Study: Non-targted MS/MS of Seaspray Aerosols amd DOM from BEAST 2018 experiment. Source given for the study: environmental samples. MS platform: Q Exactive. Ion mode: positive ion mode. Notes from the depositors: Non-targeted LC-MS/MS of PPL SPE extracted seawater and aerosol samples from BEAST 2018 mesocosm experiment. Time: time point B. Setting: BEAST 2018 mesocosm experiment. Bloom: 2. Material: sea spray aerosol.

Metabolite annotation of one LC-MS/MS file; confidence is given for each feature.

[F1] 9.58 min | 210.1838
vs, above 60% of base peak: [210.1834 [C13H24NO+ (precursor)]]
s, 25-60%: [84.0440 [C4H6NO+ (loss of C9H18)] 128.1061 [C7H14NO+ (loss of C6H10)]]
m, 5-25%: [83.0851 [C6H11+ (loss of C7H13NO)] 85.1007 [C6H13+ (loss of C7H11NO)] 154.1300]
w, below 5%: [81.0697 94.0727 95.0849 [C7H11+ (loss of C6H13NO)] 96.0883 107.0850 108.0880 109.1006 [C8H13+ (loss of C5H11NO)] 110.1039 112.9990 122.1037 125.0953 [C8H13O+ (loss of C5H11N)] 126.0988 135.1160 136.1192 153.1260 [C10H17O+ (loss of C3H7N)] 168.1447 182.0864 192.1824]
Assignment: Composition C13H24NO+; not identified further. Estimated probability 0.99.

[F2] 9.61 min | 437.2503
vs, above 60% of base peak: [125.0951 [C8H13O+] 143.1056 [C8H15O2+]]
s, 25-60%: [97.1005 [C7H13+] 111.1160 [C8H15+] 129.1263 [C8H17O+] 149.0222 [C8H5O3+]]
m, 5-25%: [81.0694 [C6H9+] 83.0850 [C6H11+] 107.0847 [C8H11+] 167.0327 [C8H7O4+]]
w, below 5%: [95.0848 109.1003]
Assignment: Composition C24H37O7+; not identified further. Estimated probability 0.95.

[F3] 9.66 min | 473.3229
vs, above 60% of base peak: [85.1007 [C6H13+]]
s, 25-60%: [81.0695 [C6H9+] 95.0849 [C7H11+] 107.0848 [C8H11+] 109.1004 [C8H13+] 121.1003 [C9H13+] 437.3009 [C29H41O3+ (loss of 2 H2O)] 455.3090]
m, 5-25%: [83.0850 [C6H11+] 93.0693 [C7H9+] 97.1005 [C7H13+] 103.0746 [C5H11O2+] 105.0691 [C8H9+] 109.0642 [C7H9O+] 113.0953 [C7H13O+] 119.0847 [C9H11+] 123.1159 [C9H15+] 125.0952 [C8H13O+] 133.1002 [C10H13+] 135.1157 [C10H15+] 137.1314 [C10H17+] 145.1002 [C11H13+] 147.1158 [C11H15+] 157.0999 [C12H13+] 159.1158 [C12H15+] 225.1259 [C16H17O+] 243.1362 [C16H19O2+] 427.3194]
Assignment: Composition C29H45O5+; not identified further. Estimated probability 0.98.

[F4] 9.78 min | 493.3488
vs, above 60% of base peak: [81.0695 [C6H9+] 109.1004 [C8H13+] 241.1417 [C13H21O4+]]
s, 25-60%: [93.0693 [C7H9+] 95.0849 [C7H11+] 97.1005 [C7H13+] 107.0848 [C8H11+] 113.0953 [C7H13O+] 119.0847 [C9H11+] 121.1003 [C9H13+] 123.1160 [C9H15+] 125.0952 [C8H13O+] 127.1108 [C8H15O+] 133.1002 [C10H13+] 135.1159 [C10H15+] 137.1316 [C10H17+] 155.1419 [C10H19O+] 159.1159 [C12H15+] 177.1263 [C12H17O+] 223.1310 [C13H19O3+]]
m, 5-25%: [83.0850 [C6H11+] 105.0691 [C8H9+] 145.1002 [C11H13+] 147.1157 [C11H15+] 173.1315 [C13H17+] 195.1367 [C12H19O2+] 279.2302 [C18H31O2+] 475.3421]
Assignment: Composition C29H49O6+; not identified further. Estimated probability 1.00.

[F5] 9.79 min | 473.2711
vs, above 60% of base peak: [185.1160 [C10H17O3+]]
s, 25-60%: [81.0695 [C6H9+] 99.0797 [C6H11O+] 253.1416 [C14H21O4+] 455.2600 [C24H39O8+ (loss of H2O)]]
m, 5-25%: [79.0538 [C6H7+] 83.0851 [C6H11+] 87.0435 [C4H7O2+] 95.0849 [C7H11+] 107.0847 [C8H11+] 109.1004 [C8H13+] 121.1003 [C9H13+] 169.1211 [C10H17O2+] 271.1520 [C14H23O5+] 369.2248 [C20H33O6+ (loss of C4H8O3)]]
w, below 5%: [93.0693 [C7H9+] 97.1006 111.0796 119.0846 123.1159 133.1003 135.1158 137.1315 145.1002 167.1055 203.1259 387.2354]
Assignment: Composition C24H41O9+; not identified further. Estimated probability 0.94.

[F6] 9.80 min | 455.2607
vs, above 60% of base peak: [81.0695 [C6H9+] 99.0798 [C6H11O+] 185.1161 [C10H17O3+] 253.1415 [C14H21O4+]]
s, 25-60%: [83.0851 [C6H11+] 95.0849 [C7H11+] 107.0848 [C8H11+] 109.1004 [C8H13+] 455.2628 [C24H39O8+ (precursor)]]
m, 5-25%: [79.0538 [C6H7+] 85.1007 [C6H13+] 87.0435 [C4H7O2+] 93.0693 [C7H9+] 97.1005 [C7H13+] 105.0692 [C8H9+] 111.0797 [C7H11O+] 119.0847 [C9H11+] 121.1003 [C9H13+] 123.1159 [C9H15+] 125.0952 [C8H13O+] 133.1002 [C10H13+] 135.1159 [C10H15+] 137.1315 [C10H17+] 145.1002 [C11H13+] 159.1159 [C12H15+] 271.1514 [C14H23O5+ (loss of C10H16O3)] 369.2250 [C20H33O6+ (loss of C4H6O2)] 437.2977]
Assignment: Composition C24H39O8+; not identified further. This ion alone may not settle the call. Estimated probability 0.90.

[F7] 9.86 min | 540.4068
vs, above 60% of base peak: [157.1214 [C9H17O2+]]
s, 25-60%: [99.0798 [C6H11O+] 115.0746 [C6H11O2+] 117.0902 [C6H13O2+]]
m, 5-25%: [81.0695 [C6H9+] 85.0644 [C5H9O+] 97.0642 [C6H9O+] 101.0591 [C5H9O2+] 101.0955 [C6H13O+] 154.1217 [C9H16NO+] 171.1482 175.1319 [C9H19O3+] 215.1627 [C12H23O3+] 233.1730 [C12H25O4+]]
w, below 5%: [83.0852 87.0435 95.0850 107.0847 109.1005 159.1369 [C9H19O2+] 406.2338 447.3439 490.2925 522.2724]
Assignment: C27H58NO9+; most likely C27H54O9 as [M+NH4]+. No structure assigned. Estimated probability 0.94.
Chance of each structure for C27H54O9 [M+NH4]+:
- C=CCOCC(C)OCC(C)OCC(C)OCC(C)OCC(C)OCC(C)OCC(C)OCC(C)O (in silico): 0.20
- not listed: 0.80

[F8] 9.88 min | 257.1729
vs, above 60% of base peak: [81.0695 [C6H9+ (loss of C8H16O4)] 257.1732 [C14H25O4+ (precursor)]]
m, 5-25%: [79.0539 [C6H7+ (loss of C8H18O4)] 83.0851 [C6H11+ (loss of C8H14O4)] 95.0849 [C7H11+ (loss of C7H14O4)] 97.1005 [C7H13+ (loss of C7H12O4)] 99.0798 [C6H11O+ (loss of C8H14O3)] 109.1005 [C8H13+ (loss of C6H12O4)] 123.1160 [C9H15+ (loss of C5H10O4)] 137.1316 [C10H17+ (loss of C4H8O4)] 141.1263 [C9H17O+ (loss of C5H8O3)] 169.1210 [C10H17O2+ (loss of C4H8O2)] 173.1314 [C13H17+ (loss of CH8O4)] 187.1316 [C10H19O3+ (loss of C4H6O)] 199.1469 239.1785]
w, below 5%: [107.0847 [C8H11+ (loss of C6H14O4)] 111.0796 [C7H11O+ (loss of C7H14O3)] 111.1161 [C8H15+ (loss of C6H10O4)] 121.1003 [C9H13+ (loss of C5H12O4)] 157.1003 [C12H13+ (loss of C2H12O4)] 159.1160 [C12H15+ (loss of C2H10O4)] 169.1001 [C13H13+ (loss of CH12O4)] 183.1154 197.1313 201.1258 211.1468 239.1417]
Assignment: Composition C14H25O4+; not identified further. Estimated probability 0.99.
